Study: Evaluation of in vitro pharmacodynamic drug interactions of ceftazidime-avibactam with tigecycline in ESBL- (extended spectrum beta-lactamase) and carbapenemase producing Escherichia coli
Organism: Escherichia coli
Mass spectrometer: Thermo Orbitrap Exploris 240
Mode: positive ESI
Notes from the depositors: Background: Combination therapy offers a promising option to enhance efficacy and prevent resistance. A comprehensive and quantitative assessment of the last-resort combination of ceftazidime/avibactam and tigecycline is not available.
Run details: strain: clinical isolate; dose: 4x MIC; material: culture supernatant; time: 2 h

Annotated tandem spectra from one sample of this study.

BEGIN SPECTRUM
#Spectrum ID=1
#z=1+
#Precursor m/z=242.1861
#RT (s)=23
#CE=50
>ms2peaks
69.0703 12% <C5H9+>
84.0810 57% <C5H10N+>
85.0397 24% <C3H5N2O+>
86.0964 47% <C5H12N+>
112.0753 26% <C6H10NO+>
113.0958 13% <C7H13O+>
113.1071 22% <C6H13N2+>
141.1022 43% <C7H13N2O+>
225.1602 100% <C12H21N2O2+ (loss of NH3)>
END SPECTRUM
C12H24N3O2+; most likely C12H23N3O2 as [M+H]+. No structure assigned.
Chance of each structure for C12H23N3O2 [M+H]+: 3-(4-aminobutyl)-6-(2-methylpropyl)piperazine-2,5-dione, CC(C)CC1NC(=O)C(CCCCN)NC1=O (34%); 3-(4-aminobutyl)-6-[(2S)-butan-2-yl]piperazine-2,5-dione, CCC(C)C1NC(=O)C(CCCCN)NC1=O (in silico) (12%); none of these (54%)

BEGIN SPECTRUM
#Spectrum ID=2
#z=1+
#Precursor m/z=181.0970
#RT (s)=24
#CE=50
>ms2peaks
68.9878 37%
70.0652 100% <C4H8N+>
153.1388 33%
181.0965 50% <C9H13N2O2+ precursor>
END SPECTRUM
The ion is C9H13N2O2+.

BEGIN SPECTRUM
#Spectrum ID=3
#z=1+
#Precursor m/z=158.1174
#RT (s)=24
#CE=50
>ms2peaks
44.0495 22% <C2H6N+>
56.0495 54% <C3H6N+>
69.0698 33% <C5H9+ (loss of C3H7NO2)>
70.0652 33% <C4H8N+ (loss of C4H8O2)>
84.0442 29% <C4H6NO+ (loss of C4H10O)>
109.8677 25%
110.1136 21%
112.0757 25% <C6H10NO+ (loss of C2H6O)>
112.1121 100% <C7H14N+ (loss of CH2O2)>
117.8571 20%
151.0443 19%
END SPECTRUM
C8H16NO2+; most likely C8H15NO2 as [M+H]+. No structure assigned. Class: Carboxylic acids and derivatives.
Chance of each structure for C8H15NO2 [M+H]+: 2-(ethenylamino)-4-methylpentanoic acid, C=CNC(CC(C)C)C(=O)O (15%); 2-methyl-4-(2-methylpropyl)-1,3-oxazolidin-5-one, CC(C)CC1NC(C)OC1=O (9%); 2-(pentylideneamino)propanoic acid, CCCCC=NC(C)C(=O)O (6%); C=CNC(C(=O)O)C(C)CC (in silico) (5%); none of these (65%)

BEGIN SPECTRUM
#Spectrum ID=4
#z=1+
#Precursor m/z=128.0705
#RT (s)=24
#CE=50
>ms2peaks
47.0164 11%
55.0542 32% <C4H7+ (loss of C2H3NO2)>
70.0653 19% <C4H8N+ (loss of C2H2O2)>
82.0651 100% <C5H8N+ (loss of CH2O2)>
100.0760 33% <C5H10NO+ (loss of CO)>
128.0707 50% <C6H10NO2+ precursor>
END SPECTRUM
The ion is C6H10NO2+.
Chance of each structure: O=C(O)C1=NCCCC1 as [M+H]+ (31%); Isoguvacine, O=C(O)C1=CCNCC1 as [M+H]+ (7%); O=C(O)C1CCC(O)CN1 as [M+H-H2O]+ (4%); 4-Methylene-proline, C=C1CNC(C(=O)O)C1 as [M+H]+ (4%); none of these (54%)

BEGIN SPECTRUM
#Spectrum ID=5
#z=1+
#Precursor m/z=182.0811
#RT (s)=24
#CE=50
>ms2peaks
91.0541 61% <C7H7+ benzyl/tropylium>
109.0759 39%
119.0493 51% <C8H7O+ (loss of CH5NO2)>
123.0439 43% <C7H7O2+ (loss of C2H5NO)>
136.0758 100% <C8H10NO+ tyrosine immonium>
END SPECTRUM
Best structure, with high confidence: Tyrosine, NC(Cc1ccc(O)cc1)C(=O)O (C9H11NO3, [M+H]+). Class: Carboxylic acids and derivatives.
Chance of each structure for C9H11NO3 [M+H]+: Tyrosine, NC(Cc1ccc(O)cc1)C(=O)O (93%); none of these (7%)

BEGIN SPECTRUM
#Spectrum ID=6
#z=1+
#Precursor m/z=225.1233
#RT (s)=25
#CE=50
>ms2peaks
84.0445 92% <C4H6NO+>
86.0967 100% <C5H12N+>
143.1156 43%
197.1293 76%
END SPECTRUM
The ion is C11H17N2O3+. Class: Carboxylic acids and derivatives.
Chance of each structure for C11H18N2O4 [M+H-H2O]+: Pyroglutamylleucine, CC(C)CC(NC(=O)C1CCC(=O)N1)C(=O)O (18%); PyroglutamylIsoleucine, CCC(C)C(NC(=O)C1CCC(=O)N1)C(=O)O (4%); none of these (78%)

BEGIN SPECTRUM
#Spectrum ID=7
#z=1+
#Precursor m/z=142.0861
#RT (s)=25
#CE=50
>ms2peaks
70.0651 100% <C4H8N+ (loss of C3H4O2)>
79.0128 14%
96.0808 39% <C6H10N+ (loss of CH2O2)>
100.8922 12%
114.0915 16% <C6H12NO+ (loss of CO)>
142.0862 80% <C7H12NO2+ precursor>
END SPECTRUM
The ion is C7H12NO2+.
Chance of each structure for C7H11NO2 [M+H]+: CC1OC(=O)C2CCCN12 (14%); none of these (86%)

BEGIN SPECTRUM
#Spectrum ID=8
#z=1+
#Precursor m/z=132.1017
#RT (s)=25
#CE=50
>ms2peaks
41.0385 6% <C3H5+ (loss of C3H9NO2)>
43.0543 3% <C3H7+ (loss of C3H7NO2)>
44.0494 16% <C2H6N+ (loss of C4H8O2)>
56.0495 7%
57.0334 24%
58.0286 8%
68.0496 5%
69.0335 3%
69.0699 7% <C5H9+ (loss of CH5NO2)>
84.0440 3%
86.0600 4%
86.0964 100% <C5H12N+ (loss of CH2O2)>
114.0548 2%
132.1020 3% <C6H14NO2+ precursor>
END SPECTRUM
Formula C6H13NO2, ion [M+H]+. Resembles Leucine (CC(C)CC(N)C(=O)O) but not peak for peak; possibly an isomer. Ambiguous: Norleucine (CCCCC(N)C(=O)O) fits too. (Carboxylic acids and derivatives)

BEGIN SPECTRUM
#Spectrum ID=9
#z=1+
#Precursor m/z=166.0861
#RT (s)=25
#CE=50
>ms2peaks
79.0543 3% <C6H7+ (loss of C3H5NO2)>
93.0699 3% <C7H9+ (loss of C2H3NO2)>
103.0541 14% <C8H7+ (loss of CH5NO2)>
107.0494 3% <C7H7O+ (loss of C2H5NO)>
120.0807 100% <C8H10N+ (loss of CH2O2)>
END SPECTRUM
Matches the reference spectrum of Phenylalanine. Formula C9H11NO2, ion [M+H]+, structure NC(Cc1ccccc1)C(=O)O. Belongs to Organic acids and derivatives > Carboxylic acids and derivatives.

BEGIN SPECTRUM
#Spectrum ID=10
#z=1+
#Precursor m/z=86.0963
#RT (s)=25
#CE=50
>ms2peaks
41.0385 9% <C3H5+ (loss of C2H7N)>
42.0338 2% <C2H4N+ (loss of C3H8)>
43.0542 7% <C3H7+ (loss of C2H5N)>
44.0494 25% <C2H6N+ (loss of C3H6)>
48.9335 1%
57.0571 2%
58.0651 1%
69.0335 1%
69.0698 11% <C5H9+ (loss of NH3)>
86.0964 100% <C5H12N+ precursor>
END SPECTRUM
The ion is C5H12N+. Possibly formed in the source.

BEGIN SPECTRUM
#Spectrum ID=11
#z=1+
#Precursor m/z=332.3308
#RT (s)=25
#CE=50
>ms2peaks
58.0651 40% <C3H8N+>
91.0542 100% <C7H7+>
240.2684 26% <C16H34N+ (loss of C7H8)>
332.3311 37% <C23H42N+ precursor>
END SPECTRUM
Benzyl-dimethyl-tetradecylammonium, CCCCCCCCCCCCCC[N+](C)(C)Cc1ccccc1 or a close isomer (C23H42N, [M]+). Class: Benzene and substituted derivatives.
Chance of each structure for C23H42N [M]+: Benzyl-dimethyl-tetradecylammonium, CCCCCCCCCCCCCC[N+](C)(C)Cc1ccccc1 (97%); none of these (3%)

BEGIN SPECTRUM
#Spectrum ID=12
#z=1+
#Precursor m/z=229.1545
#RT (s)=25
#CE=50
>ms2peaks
70.0650 100% <C4H8N+>
229.1551 2% <C11H21N2O3+ precursor>
END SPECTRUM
The ion is C11H21N2O3+.
Chance of each structure for C11H20N2O3 [M+H]+: Pro-ile, CCC(C)C(NC(=O)C1CCCN1)C(=O)O (11%); none of these (89%)

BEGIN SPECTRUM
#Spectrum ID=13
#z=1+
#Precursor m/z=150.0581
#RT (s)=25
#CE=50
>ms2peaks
56.0494 100% <C3H6N+ (loss of C2H6O2S)>
61.0105 70% <C2H5S+ (loss of C3H7NO2)>
74.0236 7% <C2H4NO2+ (loss of C3H8S)>
74.0602 6% <C3H8NO+ (loss of C2H4OS)>
87.0262 9% <C4H7S+ (loss of CH5NO2)>
102.0552 5% <C4H8NO2+ (loss of CH4S)>
104.0527 38% <C4H10NS+ (loss of CH2O2)>
133.0318 27% <C5H9O2S+ (loss of NH3)>
END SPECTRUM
Putatively Methionine (C5H11NO2S, [M+H]+): CSCCC(N)C(=O)O. (Carboxylic acids and derivatives)

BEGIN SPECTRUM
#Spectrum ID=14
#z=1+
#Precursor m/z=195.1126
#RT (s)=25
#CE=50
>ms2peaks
70.0652 100% <C4H8N+>
98.0603 57% <C5H8NO+ (loss of C5H7NO)>
119.0981 19%
121.8794 18%
195.1133 51% <C10H15N2O2+ precursor>
END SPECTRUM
The ion is C10H15N2O2+.

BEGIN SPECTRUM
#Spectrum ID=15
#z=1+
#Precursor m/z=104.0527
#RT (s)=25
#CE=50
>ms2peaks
42.9310 4%
45.0334 7%
56.0493 100% <C3H6N+ (loss of CH4S)>
58.0650 10% <C3H8N+ (loss of CH2S)>
61.0105 62% <C2H5S+ (loss of C2H5N)>
97.1195 5%
END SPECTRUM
The ion is C4H10NS+. Possibly formed in the source.

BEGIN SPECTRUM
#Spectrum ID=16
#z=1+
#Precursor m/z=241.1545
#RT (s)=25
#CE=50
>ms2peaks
55.0543 31% <C4H7+>
69.0304 28%
70.0651 61% <C4H8N+>
72.0809 100% <C4H10N+>
82.0650 57% <C5H8N+>
200.9834 26%
END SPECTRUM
The ion is C12H21N2O3+.

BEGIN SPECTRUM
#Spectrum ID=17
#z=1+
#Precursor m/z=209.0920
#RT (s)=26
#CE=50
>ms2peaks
48.9484 23%
62.0767 22%
70.0647 100% <C4H8N+>
84.0443 71% <C4H6NO+>
85.1192 20%
101.9152 18%
181.0961 29% <C9H13N2O2+ (loss of CO)>
END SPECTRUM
The ion is C10H13N2O3+. Class: Carboxylic acids and derivatives.
Chance of each structure: 1,7-diazatricyclo[7.3.0.03,7]dodecane-2,6,8-trione, O=C1C2CCC(=O)N2C(=O)C2CCCN12 as [M+H]+ (21%); Cyclo(Pro-Glu), O=C(O)CCC1NC(=O)C2CCCN2C1=O as [M+H-H2O]+ (10%); PyroGlu-Pro, O=C1CCC(C(=O)N2CCCC2C(=O)O)N1 as [M+H-H2O]+ (6%); none of these (63%)

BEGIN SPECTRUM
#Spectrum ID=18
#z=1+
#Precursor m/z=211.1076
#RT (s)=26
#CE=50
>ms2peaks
70.0653 91% <C4H8N+>
72.0810 11% <C4H10N+>
86.0965 21% <C5H12N+>
98.0600 100% <C5H8NO+>
111.0554 15% <C5H7N2O+>
211.1078 14% <C10H15N2O3+ precursor>
END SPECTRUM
The ion is C10H15N2O3+.
Chance of each structure for C10H14N2O3 [M+H]+: Cyclic-Pro-hyp, O=C1C2CC(O)CN2C(=O)C2CCCN12 (11%); none of these (89%)

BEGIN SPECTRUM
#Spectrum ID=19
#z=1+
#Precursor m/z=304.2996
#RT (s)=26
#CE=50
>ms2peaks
58.0650 37% <C3H8N+>
91.0541 100% <C7H7+>
212.2373 21% <C14H30N+ (loss of C7H8)>
304.3000 32% <C21H38N+ precursor>
END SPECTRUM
The ion is C21H38N+. Class: Benzene and substituted derivatives.

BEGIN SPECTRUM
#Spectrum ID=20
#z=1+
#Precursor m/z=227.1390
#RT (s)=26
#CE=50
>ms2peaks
58.0651 50% <C3H8N+>
68.0496 61% <C4H6N+>
69.0697 44% <C5H9+>
70.0651 100% <C4H8N+>
72.0806 37% <C4H10N+>
86.0967 71% <C5H12N+>
88.0661 34%
108.0285 39%
125.0715 43% <C6H9N2O+>
153.1385 90% <C9H17N2+ (loss of C2H2O3)>
181.1337 98% <C10H17N2O+ (loss of CH2O2)>
END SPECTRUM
C11H19N2O3+; most likely C11H18N2O3 as [M+H]+. No structure assigned. Class: Carboxylic acids and derivatives.
Chance of each structure for C11H18N2O3 [M+H]+: cyclo(L-Leu-L-4-Hyp), CC(C)CC1NC(=O)C2CC(O)CN2C1=O (12%); CC(C)CC1NC(=O)C2C(O)CCN2C1=O (10%); CCC(C)C1NC(=O)C2C(O)CCN2C1=O (7%); CCC(C)C1NC(=O)C2CCC(O)N2C1=O (4%); Staphyloamide A, CCC(C)C1NC(=O)C2(O)CCCN2C1=O (4%); none of these (63%)

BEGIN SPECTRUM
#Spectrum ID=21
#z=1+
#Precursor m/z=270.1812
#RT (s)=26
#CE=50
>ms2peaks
69.9376 43%
69.9910 49%
84.0807 100% <C5H10N+>
86.0966 70% <C5H12N+>
95.8881 41%
112.0759 48% <C6H10NO+>
141.1029 40% <C7H13N2O+>
211.1439 57% <C11H19N2O2+ (loss of C2H5NO)>
225.1590 85% <C12H21N2O2+ (loss of CH3NO)>
END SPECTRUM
The ion is C13H24N3O3+. Class: Carboxylic acids and derivatives.

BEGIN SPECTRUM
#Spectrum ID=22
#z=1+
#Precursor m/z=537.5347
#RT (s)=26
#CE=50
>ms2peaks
57.0698 8% <C4H9+>
70.9433 7%
178.8000 5%
281.2965 14%
282.2790 100% <C18H36NO+>
END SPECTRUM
The ion is C34H69N2O2+. Class: Fatty Acyls.

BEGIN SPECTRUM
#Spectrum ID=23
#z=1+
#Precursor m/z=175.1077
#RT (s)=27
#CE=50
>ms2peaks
70.0653 63% <C4H8N+>
72.0813 55% <C4H10N+>
84.0806 59% <C5H10N+ (loss of C2H5NO3)>
112.0756 100% <C6H10NO+ (loss of CH5NO2)>
126.1221 46%
END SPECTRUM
The ion is C7H15N2O3+. Class: Carboxylic acids and derivatives.
Chance of each structure for C7H14N2O3 [M+H]+: N-epsilon-Formyl-L-lysine, NC(CCCCNC=O)C(=O)O (14%); none of these (86%)

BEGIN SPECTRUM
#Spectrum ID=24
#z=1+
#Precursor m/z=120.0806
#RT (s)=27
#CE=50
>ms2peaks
42.0337 2% <C2H4N+ (loss of C6H6)>
56.0494 18% <C3H6N+ (loss of C5H4)>
57.0333 2%
66.9145 1%
74.0599 19%
77.0382 3% <C6H5+ (loss of C2H5N)>
91.0541 5% <C7H7+ (loss of CH3N)>
93.0697 10% <C7H9+ (loss of HCN)>
102.0547 3%
103.0541 51% <C8H7+ (loss of NH3)>
105.0446 2%
120.0807 100% <C8H10N+ precursor>
END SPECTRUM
The ion is C8H10N+. Possibly formed in the source.

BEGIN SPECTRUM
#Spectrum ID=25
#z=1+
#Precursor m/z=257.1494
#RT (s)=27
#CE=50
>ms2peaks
70.0652 48% <C4H8N+>
81.9222 10%
82.9793 8%
98.0599 82% <C5H8NO+>
98.0963 100% <C6H12N+>
126.0550 18% <C6H8NO2+>
222.1250 8%
END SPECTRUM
The ion is C12H21N2O4+. Class: Carboxylic acids and derivatives.

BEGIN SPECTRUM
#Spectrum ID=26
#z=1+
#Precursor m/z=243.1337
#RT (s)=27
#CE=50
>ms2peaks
70.0651 37% <C4H8N+>
73.0903 19%
84.0443 29% <C4H6NO+>
84.0808 100% <C5H10N+>
86.0967 57% <C5H12N+>
98.0597 91% <C5H8NO+>
98.0965 99% <C6H12N+>
202.9969 17%
END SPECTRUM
The ion is C11H19N2O4+.

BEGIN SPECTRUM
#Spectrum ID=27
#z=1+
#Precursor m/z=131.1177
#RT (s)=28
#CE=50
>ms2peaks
46.0287 39% <CH4NO+ (loss of C5H11N)>
58.0288 32% <C2H4NO+ (loss of C4H11N)>
69.0697 65% <C5H9+ (loss of CH6N2O)>
84.0439 12%
85.0478 27%
85.0838 14%
86.0964 100% <C5H12N+ (loss of CH3NO)>
86.9418 11%
103.0542 31%
114.0913 36% <C6H12NO+ (loss of NH3)>
131.1178 21% <C6H15N2O+ precursor>
END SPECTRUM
C6H15N2O+; most likely C6H14N2O as [M+H]+. No structure assigned. Class: Carboxylic acids and derivatives.
Chance of each structure for C6H14N2O [M+H]+: N-(5-aminopentyl)formamide, NCCCCCNC=O (45%); none of these (55%)

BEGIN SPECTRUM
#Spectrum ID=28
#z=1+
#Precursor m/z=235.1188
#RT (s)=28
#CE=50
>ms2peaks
69.0293 9%
70.0606 9%
70.0651 32% <C4H8N+>
82.0527 14%
83.0605 12% <C4H7N2+>
110.0712 100% <C5H8N3+>
141.9718 8%
217.1089 7% <C11H13N4O+ (loss of H2O)>
235.1182 63% <C11H15N4O2+ precursor>
END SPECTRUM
The ion is C11H15N4O2+. Class: Carboxylic acids and derivatives.

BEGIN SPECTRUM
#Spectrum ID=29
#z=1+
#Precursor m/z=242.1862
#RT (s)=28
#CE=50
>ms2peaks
52.9743 15%
75.9231 17%
84.0810 75% <C5H10N+>
85.0394 25% <C3H5N2O+>
86.0965 59% <C5H12N+>
112.0751 27% <C6H10NO+>
113.1072 21% <C6H13N2+>
141.1024 43% <C7H13N2O+>
197.1647 19% <C11H21N2O+ (loss of CH3NO)>
225.1595 100% <C12H21N2O2+ (loss of NH3)>
242.1863 23% <C12H24N3O2+ precursor>
END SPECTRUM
C12H24N3O2+; most likely C12H23N3O2 as [M+H]+. No structure assigned.
Chance of each structure for C12H23N3O2 [M+H]+: 3-(4-aminobutyl)-6-(2-methylpropyl)piperazine-2,5-dione, CC(C)CC1NC(=O)C(CCCCN)NC1=O (34%); 3-(4-aminobutyl)-6-[(2S)-butan-2-yl]piperazine-2,5-dione, CCC(C)C1NC(=O)C(CCCCN)NC1=O (in silico) (12%); none of these (54%)

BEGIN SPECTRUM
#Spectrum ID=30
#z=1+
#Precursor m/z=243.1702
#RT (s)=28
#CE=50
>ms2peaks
70.0652 55% <C4H8N+>
84.0441 30% <C4H6NO+>
84.0807 87% <C5H10N+>
86.0965 48% <C5H12N+>
98.0601 100% <C5H8NO+>
98.0965 86% <C6H12N+>
126.0552 17% <C6H8NO2+>
138.8918 16%
226.1628 17%
END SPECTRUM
The ion is C12H23N2O3+.

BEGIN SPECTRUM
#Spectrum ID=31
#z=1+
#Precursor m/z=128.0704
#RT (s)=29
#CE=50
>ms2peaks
55.0543 31% <C4H7+ (loss of C2H3NO2)>
70.0651 25% <C4H8N+ (loss of C2H2O2)>
82.0650 100% <C5H8N+ (loss of CH2O2)>
100.0758 34% <C5H10NO+ (loss of CO)>
128.0704 53% <C6H10NO2+ precursor>
END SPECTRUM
The ion is C6H10NO2+.
Chance of each structure: O=C(O)C1=NCCCC1 as [M+H]+ (31%); Isoguvacine, O=C(O)C1=CCNCC1 as [M+H]+ (7%); O=C(O)C1CCC(O)CN1 as [M+H-H2O]+ (4%); 4-Methylene-proline, C=C1CNC(C(=O)O)C1 as [M+H]+ (4%); none of these (54%)

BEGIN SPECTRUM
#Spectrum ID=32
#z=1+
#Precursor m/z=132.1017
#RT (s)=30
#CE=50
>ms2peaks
41.0385 4% <C3H5+ (loss of C3H9NO2)>
43.0542 4% <C3H7+ (loss of C3H7NO2)>
44.0494 12% <C2H6N+ (loss of C4H8O2)>
56.0494 6%
57.0334 23%
58.0286 8%
58.0652 3%
68.0493 6%
69.0699 5% <C5H9+ (loss of CH5NO2)>
84.0442 3%
86.0602 5%
86.0963 100% <C5H12N+ (loss of CH2O2)>
114.0555 2%
132.1022 4% <C6H14NO2+ precursor>
END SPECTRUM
Tentative: Leucine (C6H13NO2, [M+H]+), C(C(C)C)C(N)C(=O)O, or a close isomer. Alternative with the same formula: Norleucine (CCCCC(N)C(=O)O). Belongs to Organic acids and derivatives > Carboxylic acids and derivatives.

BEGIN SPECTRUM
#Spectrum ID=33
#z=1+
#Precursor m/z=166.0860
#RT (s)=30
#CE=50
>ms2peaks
93.0701 2% <C7H9+ (loss of C2H3NO2)>
103.0541 15% <C8H7+ (loss of CH5NO2)>
120.0807 100% <C8H10N+ (loss of CH2O2)>
131.0496 2% <C9H7O+ (loss of H2O + NH3)>
END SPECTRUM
C9H11NO2, seen as [M+H]+. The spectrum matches Phenylalanine, NC(Cc1ccccc1)C(=O)O (MSI level 2). Class: Organic acids and derivatives / Carboxylic acids and derivatives.
